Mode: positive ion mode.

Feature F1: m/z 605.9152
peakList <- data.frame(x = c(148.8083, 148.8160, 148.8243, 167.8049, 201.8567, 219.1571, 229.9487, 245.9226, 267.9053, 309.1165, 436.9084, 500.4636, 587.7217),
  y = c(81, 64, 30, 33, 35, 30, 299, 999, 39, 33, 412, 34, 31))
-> Unassigned. Retention time: 1.8 min.

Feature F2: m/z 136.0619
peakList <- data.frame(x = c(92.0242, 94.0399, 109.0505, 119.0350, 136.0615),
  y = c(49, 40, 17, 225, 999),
  ann = c("C4H2N3+ (loss of CH4N2)", "C4H4N3+ (loss of CH2N2)", "C4H5N4+ (loss of HCN)", "C5H3N4+ (loss of NH3)", "precursor"))
-> The ion is C5H6N5+. Class: Imidazopyrimidines. Retention time: 1.8 min.

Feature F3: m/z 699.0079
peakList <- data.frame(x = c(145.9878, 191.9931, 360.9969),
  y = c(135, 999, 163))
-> No annotation. Retention time: 1.9 min.

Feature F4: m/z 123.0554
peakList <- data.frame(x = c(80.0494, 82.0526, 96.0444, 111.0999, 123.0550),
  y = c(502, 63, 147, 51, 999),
  ann = c("C5H6N+ (loss of HNCO)", NA, "C5H6NO+ (loss of HCN)", NA, "precursor"))
-> Likely formula C6H6N2O ([M+H]+, ion C6H7N2O+). Retention time: 1.9 min.
Possible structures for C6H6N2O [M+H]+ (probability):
Nicotinamide, NC(=O)c1cccnc1, p=30%
Isonicotinamide, NC(=O)c1ccncc1, p=30%
something else, p=40%

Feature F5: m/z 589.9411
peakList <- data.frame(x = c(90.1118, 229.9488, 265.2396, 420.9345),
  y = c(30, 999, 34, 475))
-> Unknown. Retention time: 1.9 min.

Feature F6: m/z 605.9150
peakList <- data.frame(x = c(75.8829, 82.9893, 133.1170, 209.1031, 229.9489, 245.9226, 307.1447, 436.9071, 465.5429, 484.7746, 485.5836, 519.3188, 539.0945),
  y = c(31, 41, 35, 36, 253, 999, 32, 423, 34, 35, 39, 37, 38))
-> No confident match or formula. Retention time: 1.9 min.

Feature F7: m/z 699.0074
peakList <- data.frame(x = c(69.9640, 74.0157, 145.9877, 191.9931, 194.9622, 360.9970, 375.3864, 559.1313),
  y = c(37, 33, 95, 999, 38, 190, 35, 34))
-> Unassigned. Retention time: 2.0 min.

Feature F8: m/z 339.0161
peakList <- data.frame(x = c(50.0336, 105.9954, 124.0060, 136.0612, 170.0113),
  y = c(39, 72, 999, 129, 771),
  ann = c(NA, "C2H4NO2S+", "C2H6NO3S+", "C4H10NO4+", "C3H8NO5S+"))
-> The ion is C6H15N2O10S2+. Retention time: 2.0 min.

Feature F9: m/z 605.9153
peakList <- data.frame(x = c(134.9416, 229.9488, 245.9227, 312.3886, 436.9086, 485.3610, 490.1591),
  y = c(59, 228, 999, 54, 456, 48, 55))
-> Unassigned. Retention time: 2.0 min.

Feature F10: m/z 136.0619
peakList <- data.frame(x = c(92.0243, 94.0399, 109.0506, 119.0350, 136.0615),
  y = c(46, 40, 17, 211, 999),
  ann = c("C4H2N3+ (loss of CH4N2)", "C4H4N3+ (loss of CH2N2)", "C4H5N4+ (loss of HCN)", "C5H3N4+ (loss of NH3)", "precursor"))
-> The ion is C5H6N5+. Class: Imidazopyrimidines. Retention time: 2.1 min.

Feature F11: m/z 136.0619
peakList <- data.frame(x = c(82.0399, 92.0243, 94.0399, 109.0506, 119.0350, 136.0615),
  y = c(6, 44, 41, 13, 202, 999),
  ann = c("C3H4N3+ (loss of C2H2N2)", "C4H2N3+ (loss of CH4N2)", "C4H4N3+ (loss of CH2N2)", "C4H5N4+ (loss of HCN)", "C5H3N4+ (loss of NH3)", "precursor"))
-> Neutral formula C5H5N5 ([M+H]+); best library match Adenine, SMILES Nc1ncnc2[nH]cnc12. Retention time: 2.2 min.

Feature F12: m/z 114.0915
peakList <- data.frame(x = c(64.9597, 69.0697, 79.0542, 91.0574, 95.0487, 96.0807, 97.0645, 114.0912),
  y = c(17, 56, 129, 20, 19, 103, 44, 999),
  ann = c(NA, "C5H9+ (loss of CH3NO)", "C6H7+ (loss of H2O + NH3)", NA, NA, "C6H10N+ (loss of H2O)", "C6H9O+ (loss of NH3)", "precursor"))
-> The ion is C6H12NO+. Retention time: 2.2 min.

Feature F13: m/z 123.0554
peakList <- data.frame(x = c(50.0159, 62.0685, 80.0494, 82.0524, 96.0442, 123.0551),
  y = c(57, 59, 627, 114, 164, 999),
  ann = c(NA, NA, "C5H6N+ (loss of HNCO)", NA, "C5H6NO+ (loss of HCN)", "precursor"))
-> Likely formula C6H6N2O ([M+H]+, ion C6H7N2O+). Retention time: 2.3 min.
Possible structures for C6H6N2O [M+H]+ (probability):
Nicotinamide, NC(=O)c1cccnc1, p=30%
Isonicotinamide, NC(=O)c1ccncc1, p=30%
something else, p=40%

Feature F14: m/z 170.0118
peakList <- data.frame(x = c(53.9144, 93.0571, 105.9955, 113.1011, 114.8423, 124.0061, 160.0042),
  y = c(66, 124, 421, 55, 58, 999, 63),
  ann = c(NA, NA, "C2H4NO2S+ (loss of CH2O2 + H2O)", NA, NA, "C2H6NO3S+ (loss of CH2O2)", NA))
-> Likely formula C3H7NO5S ([M+H]+, ion C3H8NO5S+). Retention time: 2.3 min.
Possible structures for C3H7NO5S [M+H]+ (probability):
cysteic acid, NC(CS(=O)(=O)O)C(=O)O, p=15%
something else, p=85%

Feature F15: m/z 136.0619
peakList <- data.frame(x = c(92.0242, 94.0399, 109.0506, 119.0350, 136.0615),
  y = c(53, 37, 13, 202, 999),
  ann = c("C4H2N3+ (loss of CH4N2)", "C4H4N3+ (loss of CH2N2)", "C4H5N4+ (loss of HCN)", "C5H3N4+ (loss of NH3)", "precursor"))
-> The ion is C5H6N5+. Class: Imidazopyrimidines. Retention time: 2.3 min.

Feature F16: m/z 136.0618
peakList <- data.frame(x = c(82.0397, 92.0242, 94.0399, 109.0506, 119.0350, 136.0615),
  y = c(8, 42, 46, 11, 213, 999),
  ann = c("C3H4N3+ (loss of C2H2N2)", "C4H2N3+ (loss of CH4N2)", "C4H4N3+ (loss of CH2N2)", "C4H5N4+ (loss of HCN)", "C5H3N4+ (loss of NH3)", "precursor"))
-> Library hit: Adenine; C5H5N5; [M+H]+; Nc1ncnc2[nH]cnc12. Belongs to Organoheterocyclic compounds / Imidazopyrimidines. Retention time: 2.4 min.

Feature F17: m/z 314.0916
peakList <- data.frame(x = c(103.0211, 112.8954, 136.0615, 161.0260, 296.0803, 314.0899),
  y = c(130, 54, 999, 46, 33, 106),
  ann = c("C4H7OS+", NA, "C5H6N5+", "C6H9O3S+", NA, "precursor"))
-> Likely formula C11H15N5O4S ([M+H]+, ion C11H16N5O4S+). Retention time: 2.5 min.

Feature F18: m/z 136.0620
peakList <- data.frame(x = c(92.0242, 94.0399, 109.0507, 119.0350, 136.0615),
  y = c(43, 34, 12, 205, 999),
  ann = c("C4H2N3+ (loss of CH4N2)", "C4H4N3+ (loss of CH2N2)", "C4H5N4+ (loss of HCN)", "C5H3N4+ (loss of NH3)", "precursor"))
-> The ion is C5H6N5+. Class: Imidazopyrimidines. Retention time: 2.6 min.

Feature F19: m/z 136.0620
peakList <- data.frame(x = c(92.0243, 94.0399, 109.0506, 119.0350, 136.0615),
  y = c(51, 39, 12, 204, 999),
  ann = c("C4H2N3+ (loss of CH4N2)", "C4H4N3+ (loss of CH2N2)", "C4H5N4+ (loss of HCN)", "C5H3N4+ (loss of NH3)", "precursor"))
-> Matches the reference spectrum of Adenine. Formula C5H5N5, ion [M+H]+, structure c1nc2c(N)ncnc2[nH]1. Retention time: 2.7 min.

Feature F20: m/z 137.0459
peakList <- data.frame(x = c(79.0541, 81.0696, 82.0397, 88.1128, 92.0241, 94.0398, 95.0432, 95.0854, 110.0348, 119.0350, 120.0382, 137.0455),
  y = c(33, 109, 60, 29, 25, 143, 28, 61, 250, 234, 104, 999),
  ann = c(NA, NA, "C3H4N3+ (loss of C2HNO)", NA, "C4H2N3+ (loss of CH3NO)", "C4H4N3+ (loss of HNCO)", NA, NA, "C4H4N3O+ (loss of HCN)", "C5H3N4+ (loss of H2O)", NA, "precursor"))
-> C5H4N4O, [M+H]+: Hypoxanthine or an isomer (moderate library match). c1(=O)[nH]cnc2[nH]cnc12. Compound class: Organoheterocyclic compounds / Imidazopyrimidines. Retention time: 2.7 min.

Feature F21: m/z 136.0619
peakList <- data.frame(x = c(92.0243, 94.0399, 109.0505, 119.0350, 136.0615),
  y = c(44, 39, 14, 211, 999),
  ann = c("C4H2N3+ (loss of CH4N2)", "C4H4N3+ (loss of CH2N2)", "C4H5N4+ (loss of HCN)", "C5H3N4+ (loss of NH3)", "precursor"))
-> [M+H]+, C5H5N5, Nc1ncnc2[nH]cnc12, Adenine [level 2]. Belongs to Organoheterocyclic compounds / Imidazopyrimidines. Retention time: 2.8 min.

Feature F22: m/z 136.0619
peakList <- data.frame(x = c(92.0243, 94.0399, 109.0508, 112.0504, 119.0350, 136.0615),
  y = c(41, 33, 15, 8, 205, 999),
  ann = c("C4H2N3+ (loss of CH4N2)", "C4H4N3+ (loss of CH2N2)", "C4H5N4+ (loss of HCN)", NA, "C5H3N4+ (loss of NH3)", "precursor"))
-> The ion is C5H6N5+. Class: Imidazopyrimidines. Retention time: 2.9 min.

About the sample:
Mass spectrometer: Thermo Fusion
Sample metadata: material: metabolite standards; method: positive ion mode; run type: standard
Dataset: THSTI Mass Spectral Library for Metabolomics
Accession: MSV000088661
